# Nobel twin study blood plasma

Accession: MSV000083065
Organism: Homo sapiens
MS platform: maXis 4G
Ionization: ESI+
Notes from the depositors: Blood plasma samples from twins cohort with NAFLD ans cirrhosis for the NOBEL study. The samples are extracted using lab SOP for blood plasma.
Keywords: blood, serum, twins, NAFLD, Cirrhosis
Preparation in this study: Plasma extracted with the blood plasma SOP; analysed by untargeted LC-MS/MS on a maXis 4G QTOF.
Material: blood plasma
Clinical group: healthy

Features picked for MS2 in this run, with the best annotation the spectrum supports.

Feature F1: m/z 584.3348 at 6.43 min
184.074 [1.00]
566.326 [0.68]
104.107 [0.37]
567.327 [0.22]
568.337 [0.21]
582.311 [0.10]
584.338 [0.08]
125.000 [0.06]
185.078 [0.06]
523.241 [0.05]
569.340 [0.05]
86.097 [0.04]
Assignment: C30H51NO8P+; most likely C30H50NO8P as [M+H]+. No structure assigned. Likely class: Glycerophospholipids.
Peak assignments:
  86.097 C5H12N+
  104.107 C5H14NO+
  125.000 C2H6O4P+
  184.074 C5H15NO4P+
  566.326 C30H49NO7P+ (loss of H2O)
  584.338 C30H51NO8P+ (precursor)

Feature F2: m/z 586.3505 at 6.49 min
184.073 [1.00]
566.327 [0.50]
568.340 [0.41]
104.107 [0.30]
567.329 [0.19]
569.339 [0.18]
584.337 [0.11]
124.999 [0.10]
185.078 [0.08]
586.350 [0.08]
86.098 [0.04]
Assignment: C30H53NO8P+; most likely C30H52NO8P as [M+H]+. No structure assigned. Likely class: Glycerophospholipids.
Peak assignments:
  104.107 C5H14NO+
  184.073 C5H15NO4P+
  568.340 C30H51NO7P+ (loss of H2O)
  586.350 C30H53NO8P+ (precursor)

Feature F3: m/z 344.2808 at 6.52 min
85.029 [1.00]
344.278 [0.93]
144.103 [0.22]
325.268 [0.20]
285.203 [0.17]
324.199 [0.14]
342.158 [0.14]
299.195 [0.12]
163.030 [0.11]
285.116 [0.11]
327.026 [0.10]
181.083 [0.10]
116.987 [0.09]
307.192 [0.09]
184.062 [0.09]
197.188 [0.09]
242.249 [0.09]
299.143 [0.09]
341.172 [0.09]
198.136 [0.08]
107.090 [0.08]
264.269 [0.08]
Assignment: The ion is C19H38NO4+. Likely class: Fatty Acyls.
Peak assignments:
  85.029 C4H5O2+
  144.103 C7H14NO2+
  242.249 C15H32NO+
  264.269 C18H34N+ (loss of CH4O4)
  344.278 C19H38NO4+ (precursor)

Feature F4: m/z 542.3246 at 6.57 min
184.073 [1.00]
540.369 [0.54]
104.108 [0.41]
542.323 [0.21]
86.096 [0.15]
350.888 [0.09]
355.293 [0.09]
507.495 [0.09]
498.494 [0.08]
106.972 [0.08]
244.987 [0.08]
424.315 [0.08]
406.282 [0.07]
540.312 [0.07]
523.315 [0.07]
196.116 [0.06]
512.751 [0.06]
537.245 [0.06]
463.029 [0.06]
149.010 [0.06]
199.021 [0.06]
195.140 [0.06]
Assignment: Fragments are those of a lysophosphatidylcholine. Mass fits LPC 20:5, C28H48NO7P, as [M+H]+.
Peak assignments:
  86.096 C5H12N+
  104.108 C5H14NO+
  184.073 C9H12O4+•
  542.323 C28H49NO7P+ (precursor)

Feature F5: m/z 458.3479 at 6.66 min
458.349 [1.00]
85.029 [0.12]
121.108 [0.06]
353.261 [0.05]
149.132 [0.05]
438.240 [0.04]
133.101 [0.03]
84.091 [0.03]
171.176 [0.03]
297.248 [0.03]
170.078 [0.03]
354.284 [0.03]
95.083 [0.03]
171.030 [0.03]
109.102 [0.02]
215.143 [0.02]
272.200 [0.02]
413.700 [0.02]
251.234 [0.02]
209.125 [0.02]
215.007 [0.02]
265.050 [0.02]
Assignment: Level 3: CAR 18:1;O2 | C25H47NO6 | [M+H]+.
Peak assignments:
  85.029 C4H5O2+
  133.101 C10H13+
  171.176 C11H23O+
  215.143 C15H19O+
  458.349 C25H48NO6+ (precursor)

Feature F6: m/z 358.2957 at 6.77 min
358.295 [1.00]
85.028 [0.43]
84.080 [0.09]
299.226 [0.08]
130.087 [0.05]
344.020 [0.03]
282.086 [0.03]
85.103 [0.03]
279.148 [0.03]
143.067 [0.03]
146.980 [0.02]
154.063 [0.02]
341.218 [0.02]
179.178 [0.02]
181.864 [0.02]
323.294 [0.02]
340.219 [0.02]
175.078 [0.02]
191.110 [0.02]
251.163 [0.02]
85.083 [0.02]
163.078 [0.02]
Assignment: The ion is C20H40NO4+. Likely class: Fatty Acyls.
Peak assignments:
  84.080 C5H10N+
  85.028 C4H5O2+
  130.087 C6H12NO2+
  358.295 C20H40NO4+ (precursor)

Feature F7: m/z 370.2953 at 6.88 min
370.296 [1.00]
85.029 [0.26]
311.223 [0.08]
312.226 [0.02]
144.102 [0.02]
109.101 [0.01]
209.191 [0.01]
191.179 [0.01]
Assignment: Lipid: CAR 14:1 (C21H39NO4, [M+H]+).
Peak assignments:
  85.029 C4H5O2+
  109.101 C8H13+
  144.102 C7H14NO2+
  191.179 C14H23+
  311.223 C18H31O4+ (loss of C3H9N)
  370.296 C21H40NO4+ (precursor)

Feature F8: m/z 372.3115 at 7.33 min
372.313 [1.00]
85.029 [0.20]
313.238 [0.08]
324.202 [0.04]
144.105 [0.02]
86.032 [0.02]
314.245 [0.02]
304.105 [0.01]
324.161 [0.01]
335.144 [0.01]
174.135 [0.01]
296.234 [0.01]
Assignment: The ion is C21H42NO4+. Likely class: Fatty Acyls.
Peak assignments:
  85.029 C4H5O2+
  313.238 C18H33O4+ (loss of C3H9N)
  372.313 C21H42NO4+ (precursor)

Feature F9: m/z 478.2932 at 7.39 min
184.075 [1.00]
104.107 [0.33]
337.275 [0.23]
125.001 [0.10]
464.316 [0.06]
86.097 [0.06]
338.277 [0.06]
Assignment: The ion is C23H45NO7P+. Likely class: Glycerophospholipids.
Peak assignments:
  86.097 C5H12N+
  104.107 C5H14NO+
  125.001 C2H6O4P+
  184.075 C5H15NO4P+
  337.275 C21H37O3+

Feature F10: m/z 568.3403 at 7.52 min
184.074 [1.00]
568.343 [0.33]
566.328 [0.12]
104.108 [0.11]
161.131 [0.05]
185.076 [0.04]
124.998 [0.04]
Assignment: Lipid: LPC 22:6 (C30H50NO7P, [M+H]+).
Peak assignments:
  104.108 C5H14NO+
  184.074 C5H15NO4P+
  568.343 C30H51NO7P+ (precursor)

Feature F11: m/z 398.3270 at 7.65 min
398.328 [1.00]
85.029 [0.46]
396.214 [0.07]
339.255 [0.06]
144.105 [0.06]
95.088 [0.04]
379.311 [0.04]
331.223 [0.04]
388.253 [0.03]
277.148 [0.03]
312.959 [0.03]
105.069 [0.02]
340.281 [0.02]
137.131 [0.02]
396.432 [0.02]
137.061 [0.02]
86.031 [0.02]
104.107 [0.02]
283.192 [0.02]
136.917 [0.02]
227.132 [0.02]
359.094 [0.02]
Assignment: The ion is C23H44NO4+. Likely class: Fatty Acyls.
Peak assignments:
  85.029 C4H5O2+
  104.107 C5H14NO+
  137.061 C8H9O2+
  398.328 C23H44NO4+ (precursor)

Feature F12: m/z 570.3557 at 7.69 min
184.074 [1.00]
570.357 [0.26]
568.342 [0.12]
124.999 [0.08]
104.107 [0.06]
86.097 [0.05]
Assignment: lysophosphatidylcholine; LPC 22:5; C30H52NO7P; [M+H]+.
Peak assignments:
  86.097 C5H12N+
  104.107 C5H14NO+
  124.999 C2H6O4P+
  184.074 C5H15NO4P+
  570.357 C30H53NO7P+ (precursor)

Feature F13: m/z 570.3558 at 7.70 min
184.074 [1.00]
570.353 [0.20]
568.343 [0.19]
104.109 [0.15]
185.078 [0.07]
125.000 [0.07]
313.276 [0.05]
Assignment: Level 3: LPC 22:5 | C30H52NO7P | [M+H]+.
Peak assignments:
  125.000 C2H6O4P+
  184.074 C5H15NO4P+
  570.353 C30H53NO7P+ (precursor)

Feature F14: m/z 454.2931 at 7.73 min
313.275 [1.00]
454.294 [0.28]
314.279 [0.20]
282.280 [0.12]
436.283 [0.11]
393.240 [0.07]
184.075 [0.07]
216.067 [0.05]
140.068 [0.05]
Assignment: The ion is C21H45NO7P+. Likely class: Glycerophospholipids.
Peak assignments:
  282.280 C18H36NO+
  313.275 C19H37O3+
  393.240 C19H38O6P+ (loss of C2H7NO)
  436.283 C21H43NO6P+ (loss of H2O)
  454.294 C21H45NO7P+ (precursor)

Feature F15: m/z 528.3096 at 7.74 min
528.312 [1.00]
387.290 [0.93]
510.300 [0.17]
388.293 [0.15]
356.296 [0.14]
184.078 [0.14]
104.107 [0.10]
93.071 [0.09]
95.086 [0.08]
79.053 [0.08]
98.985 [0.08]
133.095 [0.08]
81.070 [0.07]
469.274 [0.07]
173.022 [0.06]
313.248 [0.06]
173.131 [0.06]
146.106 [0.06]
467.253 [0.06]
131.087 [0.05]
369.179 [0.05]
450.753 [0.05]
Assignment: Precursor ion composition C27H47NO7P+; no structure assigned.
Peak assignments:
  81.070 C6H9+
  93.071 C7H9+
  95.086 C7H11+
  98.985 H4O4P+
  104.107 C5H14NO+
  173.022 C3H10O6P+
  356.296 C24H38NO+
  387.290 C25H39O3+
  469.274 C25H42O6P+ (loss of C2H5NO)
  510.300 C27H45NO6P+ (loss of H2O)
  528.312 C27H47NO7P+ (precursor)

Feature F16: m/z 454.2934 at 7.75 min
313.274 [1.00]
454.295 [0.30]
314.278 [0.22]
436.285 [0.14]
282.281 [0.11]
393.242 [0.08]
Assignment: LPE 16:0, C21H44NO7P, [M+H]+; lysophosphatidylethanolamine by its class-specific fragments.
Peak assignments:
  282.281 C18H36NO+
  313.274 C19H37O3+
  393.242 C19H38O6P+ (loss of C2H7NO)
  454.295 C21H45NO7P+ (precursor)

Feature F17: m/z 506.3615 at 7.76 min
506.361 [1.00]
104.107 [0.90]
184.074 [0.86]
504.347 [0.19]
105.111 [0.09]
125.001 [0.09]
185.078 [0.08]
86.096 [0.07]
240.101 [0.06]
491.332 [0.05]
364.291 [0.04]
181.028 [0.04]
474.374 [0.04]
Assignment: [M+H]+ of LPC O-18:2, C26H52NO6P.
Peak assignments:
  86.096 C5H12N+
  104.107 C5H14NO+
  125.001 C2H6O4P+
  184.074 C5H15NO4P+
  506.361 C26H53NO6P+ (precursor)

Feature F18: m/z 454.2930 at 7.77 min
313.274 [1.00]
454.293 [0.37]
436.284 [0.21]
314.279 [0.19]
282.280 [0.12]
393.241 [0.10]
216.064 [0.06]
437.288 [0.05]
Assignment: [M+H]+ of LPE 16:0, C21H44NO7P (rule-based lipid annotation).
Peak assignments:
  216.064 C5H15NO6P+
  282.280 C18H36NO+
  313.274 C19H37O3+
  393.241 C19H38O6P+ (loss of C2H7NO)
  436.284 C21H43NO6P+ (loss of H2O)
  454.293 C21H45NO7P+ (precursor)

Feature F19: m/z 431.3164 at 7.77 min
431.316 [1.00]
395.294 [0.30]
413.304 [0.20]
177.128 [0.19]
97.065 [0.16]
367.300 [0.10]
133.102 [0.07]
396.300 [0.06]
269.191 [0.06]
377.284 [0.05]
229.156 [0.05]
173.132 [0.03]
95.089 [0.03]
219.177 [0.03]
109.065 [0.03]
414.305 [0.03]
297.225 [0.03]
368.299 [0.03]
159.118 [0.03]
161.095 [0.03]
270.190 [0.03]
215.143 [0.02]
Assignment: Level 3: C27H42O4 | [M+H]+ | CC(CCCC(C)C1CCC2C3C(O)CC4=CC(=O)CCC4(C)C3CCC12C)C(=O)O or isomer. Compound class: Steroids and steroid derivatives.
Peak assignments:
  97.065 C6H9O+
  133.102 C10H13+
  173.132 C13H17+
  177.128 C12H17O+
  215.143 C15H19O+
  269.191 C19H25O+
  367.300 C26H39O+ (loss of CH2O2 + H2O)
  377.284 C27H37O+ (loss of 3 H2O)
  395.294 C27H39O2+ (loss of 2 H2O)
  413.304 C27H41O3+ (loss of H2O)
  431.316 C27H43O4+ (precursor)

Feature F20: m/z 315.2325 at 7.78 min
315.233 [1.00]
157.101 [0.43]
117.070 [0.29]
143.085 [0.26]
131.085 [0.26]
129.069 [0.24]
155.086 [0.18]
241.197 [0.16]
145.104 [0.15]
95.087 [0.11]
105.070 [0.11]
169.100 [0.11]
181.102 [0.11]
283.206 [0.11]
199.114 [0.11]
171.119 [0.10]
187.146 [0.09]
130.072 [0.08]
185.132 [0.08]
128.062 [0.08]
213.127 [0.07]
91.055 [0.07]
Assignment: The ion is C21H31O2+.
Peak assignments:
  91.055 C7H7+
  95.087 C7H11+
  105.070 C8H9+
  117.070 C9H9+
  128.062 C10H8+•
  129.069 C10H9+
  131.085 C10H11+
  143.085 C11H11+
  155.086 C12H11+
  157.101 C12H13+
  185.132 C14H17+
  213.127 C15H17O+
  283.206 C20H27O+ (loss of CH4O)
  315.233 C21H31O2+ (precursor)
